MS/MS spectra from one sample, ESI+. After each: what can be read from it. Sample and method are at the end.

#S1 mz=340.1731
Main peaks (10-100%): 203.105 [C13H15O2+ loss of C4H11NO4]	266.100 [C13H16NO5+ loss of C4H10O]	280.152 [C15H22NO4+ loss of C2H4O2]	294.167 [C16H24NO4+ loss of CH2O2]	308.110	322.125	322.161 [C17H24NO5+ loss of H2O]	340.172 [C17H26NO6+ (precursor)]. Other peaks (0-10%): 166.121 [C10H16NO+ loss of C7H10O5]	175.110 [C12H15O+ loss of C5H11NO5]	179.105 [C11H15O2+ loss of C6H11NO4]	188.105 [C12H14NO+ loss of C5H12O5]	200.090 [C9H14NO4+ loss of C8H12O2]	202.121 [C13H16NO+ loss of C4H10O5]	206.079 [C11H12NO3+ loss of C6H14O3]	207.136 [C13H19O2+ loss of C4H7NO4]	220.131 [C13H18NO2+ loss of C4H8O4]	226.142 [C12H20NO3+ loss of C5H6O3]	230.115	234.110 [C13H16NO3+ loss of C4H10O3]	235.130 [C14H19O3+ loss of C3H7NO3]	248.089	248.125	262.105 [C14H16NO4+ loss of C3H10O2]	262.140	266.136 [C14H20NO4+ loss of C3H6O2]	276.120	280.115 [C14H18NO5+ loss of C3H8O]	290.099	290.135 [C16H20NO4+ loss of CH6O2]	294.131 [C15H20NO5+ loss of C2H6O]	305.136 [C17H21O5+ loss of H2O + NH3]	308.147 [C16H22NO5+ loss of CH4O]	322.196	323.108	323.145.
Call: Ion formula C17H26NO6+; adduct and structure open. Estimated probability 1.00. Eluted at 206 s.

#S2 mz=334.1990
Main peaks (10-100%): 316.188 [C19H26NO3+ loss of H2O]	334.198 [C19H28NO4+ (precursor)]. Other peaks (0-10%): 133.064 [C9H9O+]	176.142 [C12H18N+ loss of C7H10O4]	182.116 [C10H16NO2+ loss of C9H12O2]	190.121 [C12H16NO+ loss of C7H12O3]	234.147 [C14H20NO2+ loss of C5H8O2]	288.119	288.193 [C18H26NO2+ loss of CH2O2]	290.209 [C18H28NO2+ loss of CO2]	293.114	293.148	298.177 [C19H24NO2+ loss of 2 H2O]	299.110	316.114	316.155	317.148.
Call: Ion C19H28NO4+, likely [M+H]+ of C19H27NO4; structure open. Estimated probability 0.88. Eluted at 189 s.

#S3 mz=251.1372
Main peaks (10-100%): 120.080 [C8H10N+ loss of C5H9NO3]	180.100 [C10H14NO2+ loss of C3H5NO]	191.116 [C11H15N2O+ loss of C2H4O2]	251.136 [C13H19N2O3+ (precursor)]. Other peaks (0-10%): 121.064 [C8H9O+ loss of C5H10N2O2]	163.074 [C10H11O2+ loss of C3H8N2O]	205.084 [C12H13O3+ loss of CH6N2]	219.110	233.090	233.115	234.110.
Call: Ion formula C13H19N2O3+; adduct and structure open. Likely class: Carboxylic acids and derivatives. Estimated probability 1.00. Eluted at 195 s.

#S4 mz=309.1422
Main peaks (10-100%): 120.080 [C8H10N+ loss of C7H11NO5]	147.116 [C11H15+ loss of C4H6N2O5]	218.116 [C13H16NO2+ loss of C2H5NO3]	246.110 [C14H16NO3+ loss of CH5NO2]	249.121 [C13H17N2O3+ loss of C2H4O2]	274.105 [C15H16NO4+ loss of H2O + NH3]	277.115 [C14H17N2O4+ loss of CH4O]	291.134	292.115 [C15H18NO5+ loss of NH3]	309.143 [C15H21N2O5+ (precursor)]. Other peaks (0-10%): 124.075 [C7H10NO+ loss of C8H11NO4]	137.059 [C8H9O2+ loss of C7H12N2O3]	138.054 [C7H8NO2+ loss of C8H13NO3]	161.095 [C11H13O+ loss of C4H8N2O4]	166.085 [C9H12NO2+ loss of C6H9NO3]	173.095 [C12H13O+ loss of C3H8N2O4]	175.074 [C11H11O2+ loss of C4H10N2O3]	175.110 [C12H15O+ loss of C3H6N2O4]	189.089 [C12H13O2+ loss of C3H8N2O3]	192.100 [C11H14NO2+ loss of C4H7NO3]	201.089 [C13H13O2+ loss of C2H8N2O3]	203.068 [C12H11O3+ loss of C3H10N2O2]	203.105 [C13H15O2+ loss of C2H6N2O3]	204.099 [C12H14NO2+ loss of C3H7NO3]	217.084 [C13H13O3+ loss of C2H8N2O2]	217.120 [C14H17O2+ loss of CH4N2O3]	231.099 [C14H15O3+ loss of CH6N2O2]	231.111 [C13H15N2O2+ loss of C2H6O3]	235.105 [C12H15N2O3+ loss of C3H6O2]	245.078 [C14H13O4+ loss of CH8N2O]	245.114	263.138	264.120 [C14H18NO4+ loss of CH3NO]	273.107	277.151	291.167.
Call: Ion formula C15H21N2O5+; adduct and structure open. Estimated probability 0.99. Eluted at 186 s.

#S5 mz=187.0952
Main peaks (10-100%): 123.079 [C8H11O+ loss of CH2O2 + H2O]	141.090 [C8H13O2+ loss of CH2O2]	151.074 [C9H11O2+ loss of 2 H2O]	169.084 [C9H13O3+ loss of H2O]	187.095 [C9H15O4+ (precursor)]. Other peaks (0-10%): 127.074 [C7H11O2+ loss of C2H4O2]	137.059	146.059.
Call: Ion C9H15O4+, likely [M+H]+ of C9H14O4; structure open. Estimated probability 0.94. Eluted at 199 s.
Chance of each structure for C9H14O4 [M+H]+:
3-(7-oxooxepan-2-yl)propanoic acid, O=C(O)CCC1CCCCC(=O)O1 6%
not listed 94%

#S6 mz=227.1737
Main peaks (10-100%): 121.064 [C8H9O+ loss of C4H14N2O]	149.058	151.074	167.069	181.084	209.163 [C12H21N2O+ loss of H2O]	227.173 [C12H23N2O2+ (precursor)]. Other peaks (0-10%): 121.100 [C9H13+ loss of C3H10N2O2]	123.079 [C8H11O+ loss of C4H12N2O]	125.059 [C7H9O2+ loss of C5H14N2]	131.084	135.043	135.079 [C9H11O+ loss of C3H12N2O]	139.074 [C8H11O2+ loss of C4H12N2]	145.100 [C11H13+ loss of CH10N2O2]	148.023	148.036	148.043	149.095 [C10H13O+ loss of C2H10N2O]	153.053	153.089 [C9H13O2+ loss of C3H10N2]	163.074	163.110 [C11H15O+ loss of CH8N2O]	167.105 [C10H15O2+ loss of C2H8N2]	177.053	191.105	195.063	208.178	209.079	209.115	210.146	210.166.
Call: Ion formula C12H23N2O2+; adduct and structure open. Estimated probability 0.92. Eluted at 201 s.

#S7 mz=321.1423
Main peaks (10-100%): 182.079 [C9H12NO3+ loss of C7H9NO2]	202.937	261.122 [C14H17N2O3+ loss of C2H4O2]	289.116 [C15H17N2O4+ loss of CH4O]	303.134	321.143 [C16H21N2O5+ (precursor)]. Other peaks (0-10%): 138.054 [C7H8NO2+ loss of C9H13NO3]	140.069 [C7H10NO2+ loss of C9H11NO3]	145.100 [C11H13+ loss of C5H8N2O5]	150.054 [C8H8NO2+ loss of C8H13NO3]	159.079 [C11H11O+ loss of C5H10N2O4]	164.069 [C9H10NO2+ loss of C7H11NO3]	173.094 [C12H13O+ loss of C4H8N2O4]	187.110 [C13H15O+ loss of C3H6N2O4]	192.952	201.089 [C13H13O2+ loss of C3H8N2O3]	203.105 [C13H15O2+ loss of C3H6N2O3]	215.105 [C14H15O2+ loss of C2H6N2O3]	229.086	229.094	229.121 [C15H17O2+ loss of CH4N2O3]	234.963	243.098	243.111 [C14H15N2O2+ loss of C2H6O3]	257.113	262.957	271.106 [C15H15N2O3+ loss of CH6O2]	275.126	275.140	276.120 [C15H18NO4+ loss of CH3NO]	280.115 [C14H18NO5+ loss of C2H3N]	285.147	289.152	303.096	303.172	304.115 [C16H18NO5+ loss of NH3].
Call: Ion formula C16H21N2O5+; adduct and structure open. Estimated probability 0.99. Eluted at 188 s.

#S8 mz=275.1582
Main peaks (10-100%): 130.049 [C5H8NO3+ loss of C7H15NO2]	146.116 [C7H16NO2+ loss of C5H7NO3]	175.085 [C10H11N2O+ loss of C2H12O4]	184.132 [C10H18NO2+ loss of C2H5NO3]	198.111 [C10H16NO3+ loss of C2H7NO2]	212.126 [C11H18NO3+ loss of CH5NO2]	258.131 [C12H20NO5+ loss of NH3]	275.158 [C12H23N2O5+ (precursor)]. Other peaks (0-10%): 169.084 [C9H13O3+ loss of C3H10N2O2]	257.127.
Call: Ion C12H23N2O5+, likely [M+H]+ of C12H22N2O5; structure open. Likely class: Carboxylic acids and derivatives. Estimated probability 0.98. Eluted at 193 s.

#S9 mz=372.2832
Main peaks (10-100%): 242.173 [C13H24NO3+ loss of C6H14N2O]	259.199 [C13H27N2O3+ loss of C6H11NO]	355.256 [C19H35N2O4+ loss of NH3]	372.282 [C19H38N3O4+ (precursor)]. Other peaks (0-10%): 129.090 [C7H13O2+]	130.085	146.116 [C7H16NO2+]	209.163 [C12H21N2O+ loss of C7H17NO3]	227.173 [C12H23N2O2+ loss of C7H15NO2]	231.100	241.189 [C13H25N2O2+ loss of C6H13NO2]	245.115	249.110	273.109	277.104	291.120	294.095	305.099	309.094	309.130	319.115	322.246 [C18H32N3O2+ loss of CH6O2]	337.089	337.126	337.161	340.082	340.136	340.256 [C18H34N3O3+ loss of CH4O]	354.115	354.150	354.272 [C19H36N3O3+ loss of H2O]	355.099	355.136.
Call: Ion C19H38N3O4+, likely [M+H]+ of C19H37N3O4; structure open. Estimated probability 0.99. Eluted at 201 s.

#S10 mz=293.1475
Main peaks (10-100%): 163.085 [C9H11N2O+ loss of C6H10O3]	248.126 [C14H18NO3+ loss of CH3NO]	261.121 [C14H17N2O3+ loss of CH4O]	275.138	276.121 [C15H18NO4+ loss of NH3]	293.147 [C15H21N2O4+ (precursor)]. Other peaks (0-10%): 124.075 [C7H10NO+ loss of C8H11NO3]	138.090	159.079 [C11H11O+ loss of C4H10N2O3]	159.115	161.095	173.095 [C12H13O+ loss of C3H8N2O3]	173.106	176.105	187.074	187.110 [C13H15O+ loss of C2H6N2O3]	188.105 [C12H14NO+ loss of C3H7NO3]	201.089 [C13H13O2+ loss of C2H8N2O2]	202.121	204.136	205.120	215.104 [C14H15O2+ loss of CH6N2O2]	229.120	230.116 [C14H16NO2+ loss of CH5NO2]	232.132	233.079 [C13H13O4+ loss of C2H8N2]	233.089	233.127 [C13H17N2O2+ loss of C2H4O2]	247.093	247.130	247.142 [C14H19N2O2+ loss of CH2O2]	252.121	261.087	261.156	275.102.
Call: Ion formula C15H21N2O4+; adduct and structure open. Estimated probability 0.91. Eluted at 198 s.

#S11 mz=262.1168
Main peaks (10-100%): 149.033 [C7H5N2O2+ loss of C6H11NO]	202.059 [C10H8N3O2+ loss of C3H8O]	217.095 [C12H13N2O2+ loss of CH3NO]	220.070 [C10H10N3O3+ loss of C3H6]	234.122 [C12H16N3O2+ loss of CO]	262.116 [C13H16N3O3+ (precursor)]. Other peaks (0-10%): 139.038	142.049	148.049 [C7H6N3O+ loss of C6H10O2]	160.111	167.069	170.043	172.132	173.106 [C11H13N2+ loss of C2H3NO3]	174.065 [C9H8N3O+ loss of C4H8O2]	174.090	175.026	178.084	188.072	199.085 [C12H11N2O+ loss of CH5NO2]	200.127	202.084	202.120	216.100	216.111 [C12H14N3O+ loss of CH2O2]	216.136	221.077	227.090	230.043	230.079	230.115	230.135	230.152	244.094	244.131	244.166.
Call: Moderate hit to Imazapyr, CC(C)C1(C)N=C(c2ncccc2C(=O)O)NC1=O; C13H15N3O3 as [M+H]+. The formula is firmer than the structure. Eluted at 199 s.

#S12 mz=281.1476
Main peaks (10-100%): 120.080 [C8H10N+ loss of C6H11NO4]	180.100 [C10H14NO2+ loss of C4H7NO2]	221.126 [C12H17N2O2+ loss of C2H4O2]	281.148 [C14H21N2O4+ (precursor)]. Other peaks (0-10%): 121.064	147.079	147.116 [C11H15+ loss of C3H6N2O4]	161.095	163.074 [C10H11O2+ loss of C4H10N2O2]	175.074	175.110	176.105 [C11H14NO+ loss of C3H7NO3]	189.089	190.085	203.105	203.116 [C12H15N2O+ loss of C2H6O3]	217.084	217.121	221.079	221.090	235.095 [C13H15O4+ loss of CH6N2]	236.126 [C13H18NO3+ loss of CH3NO]	249.084	249.120	263.101	263.125	263.137 [C14H19N2O3+ loss of H2O]	264.120 [C14H18NO4+ loss of NH3].
Call: Ion C14H21N2O4+, likely [M+H]+ of C14H20N2O4; structure open. Likely class: Carboxylic acids and derivatives. Estimated probability 0.98. Eluted at 198 s.
Chance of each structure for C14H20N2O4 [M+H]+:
COC(=O)C(Cc1ccccc1)NC(=O)C(N)C(C)O (in silico) 17%
not listed 83%

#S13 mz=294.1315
Main peaks (10-100%): 202.084 [C12H12NO2+ loss of C3H8O3]	234.110 [C13H16NO3+ loss of C2H4O2]	262.105 [C14H16NO4+ loss of CH4O]	276.120 [C15H18NO4+ loss of H2O]	294.131 [C15H20NO5+ (precursor)]. Other peaks (0-10%): 160.074 [C10H10NO+ loss of C5H10O4]	174.090 [C11H12NO+ loss of C4H8O4]	188.069 [C11H10NO2+ loss of C4H10O3]	189.077	216.100 [C13H14NO2+ loss of C2H6O3]	230.079 [C13H12NO3+ loss of C2H8O2]	230.115	244.095	248.125 [C14H18NO3+ loss of CH2O2]	276.084	276.155	276.193.
Call: Ion C15H20NO5+, likely [M+H]+ of C15H19NO5; structure open. Estimated probability 0.90. Eluted at 187 s.

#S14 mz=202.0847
Main peaks (10-100%): 143.072 [C10H9N+•]	156.079 [C11H10N+ loss of CH2O2]	160.074 [C10H10NO+ loss of C2H2O]	170.059 [C11H8NO+ loss of CH4O]	202.084 [C12H12NO2+ (precursor)]. Other peaks (0-10%): 142.064 [C10H8N+ loss of C2H4O2]	144.043	145.051	174.090 [C11H12NO+ loss of CO].
Call: Ion formula C12H12NO2+; adduct and structure open. Likely class: Indoles and derivatives. Estimated probability 1.00. Eluted at 197 s.

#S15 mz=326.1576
Main peaks (10-100%): 161.095 [C11H13O+ loss of C5H11NO5]	166.085 [C9H12NO2+ loss of C7H12O4]	175.110 [C12H15O+ loss of C4H9NO5]	202.121 [C13H16NO+ loss of C3H8O5]	203.105 [C13H15O2+ loss of C3H9NO4]	207.136 [C13H19O2+ loss of C3H5NO4]	248.126 [C14H18NO3+ loss of C2H6O3]	262.141 [C15H20NO3+ loss of CH2O2 + H2O]	280.152 [C15H22NO4+ loss of CH2O2]	326.157 [C16H24NO6+ (precursor)]. Other peaks (0-10%): 133.100 [C10H13+ loss of C6H11NO6]	140.069 [C7H10NO2+ loss of C9H14O4]	145.100 [C11H13+ loss of C5H11NO6]	147.115 [C11H15+ loss of C5H9NO6]	157.100 [C12H13+ loss of C4H11NO6]	173.095 [C12H13O+ loss of C4H11NO5]	174.126 [C12H16N+ loss of C4H8O6]	177.089 [C11H13O2+ loss of C5H11NO4]	179.105 [C11H15O2+ loss of C5H9NO4]	185.094 [C13H13O+ loss of C3H11NO5]	205.121 [C13H17O2+ loss of C3H7NO4]	206.116 [C12H16NO2+ loss of C4H8O4]	212.090 [C10H14NO4+ loss of C6H10O2]	220.095	220.131 [C13H18NO2+ loss of C3H6O4]	230.115 [C14H16NO2+ loss of C2H8O4]	234.147 [C14H20NO2+ loss of C2H4O4]	248.089	266.100	266.136 [C14H20NO4+ loss of C2H4O2]	276.120 [C15H18NO4+ loss of CH6O2]	280.116	294.095	294.130	308.110	308.146 [C16H22NO5+ loss of H2O].
Call: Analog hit: 3-Pyrrolidineacetic acid, 2-carboxy-4-[(1Z,3E,5R)-5-carboxy-1-methyl-1,3-hexadien-1-yl]-, (2S,3S,4S)- | CC(=CC=CC(C)C(=O)O)C1CNC(C(=O)O)C1CC(=O)O | [M+H]+ | delta +14.0157 | +CH2. Formula C16H23NO6, [M+H]+. The link is tentative. Eluted at 203 s.

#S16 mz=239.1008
Main peaks (10-100%): 161.069 [C9H9N2O+ loss of C2H6O3]	179.080 [C9H11N2O2+ loss of C2H4O2]	239.100 [C11H15N2O4+ (precursor)]. Other peaks (0-10%): 121.075 [C7H9N2+ loss of C4H6O4]	133.075 [C8H9N2+ loss of C3H6O4]	134.083 [C8H10N2+•]	145.075	147.054 [C8H7N2O+ loss of C3H8O3]	151.074	161.094	162.077	179.105	180.088 [C9H12N2O2+•]	189.064 [C10H9N2O2+ loss of CH6O2]	193.084	193.095 [C10H13N2O2+ loss of CH2O2]	194.103 [C10H14N2O2+•]	207.074 [C10H11N2O3+ loss of CH4O]	221.090 [C11H13N2O3+ loss of H2O]	221.115.
Call: Ion formula C11H15N2O4+; adduct and structure open. Estimated probability 1.00. Eluted at 207 s.

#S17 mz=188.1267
Main peaks (10-100%): 124.111 [C8H14N+ loss of CH2O2 + H2O]	125.095 [C8H13O+ loss of CH5NO2]	135.079 [C9H11O+ loss of 2 H2O + NH3]	142.121 [C8H16NO+ loss of CH2O2]	152.106 [C9H14NO+ loss of 2 H2O]	153.090 [C9H13O2+ loss of H2O + NH3]	170.116 [C9H16NO2+ loss of H2O]. Other peaks (0-10%): 161.069	171.100 [C9H15O3+ loss of NH3].
Call: Ion C9H18NO3+, likely [M+H]+ of C9H17NO3; structure open. Likely class: Fatty Acyls. Estimated probability 0.94. Eluted at 200 s.
Chance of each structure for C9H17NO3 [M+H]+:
9-amino-9-oxononanoic acid, NC(=O)CCCCCCCC(=O)O 52%
8-amino-7-oxononanoic acid, CC(N)C(=O)CCCCCC(=O)O 7%
8-amino-2-methyl-8-oxooctanoic acid, CC(CCCCCC(N)=O)C(=O)O 5%
not listed 36%

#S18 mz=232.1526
Main peaks (10-100%): 129.090 [C7H13O2+ loss of C4H9NO2]	146.116 [C7H16NO2+ loss of C4H6O2]	200.126 [C10H18NO3+ loss of CH4O]	214.142 [C11H20NO3+ loss of H2O]	232.152 [C11H22NO4+ (precursor)]. Other peaks (0-10%): 214.121.
Call: Ion formula C11H22NO4+; adduct and structure open. Estimated probability 1.00. Eluted at 198 s.

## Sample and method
Acquired on: Orbitrap Fusion
Preparation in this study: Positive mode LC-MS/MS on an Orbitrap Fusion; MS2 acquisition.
Method: positive mode, MS2, Orbitrap Fusion
Study: DOM Interlab-LCMS 2021 - lab20
MassIVE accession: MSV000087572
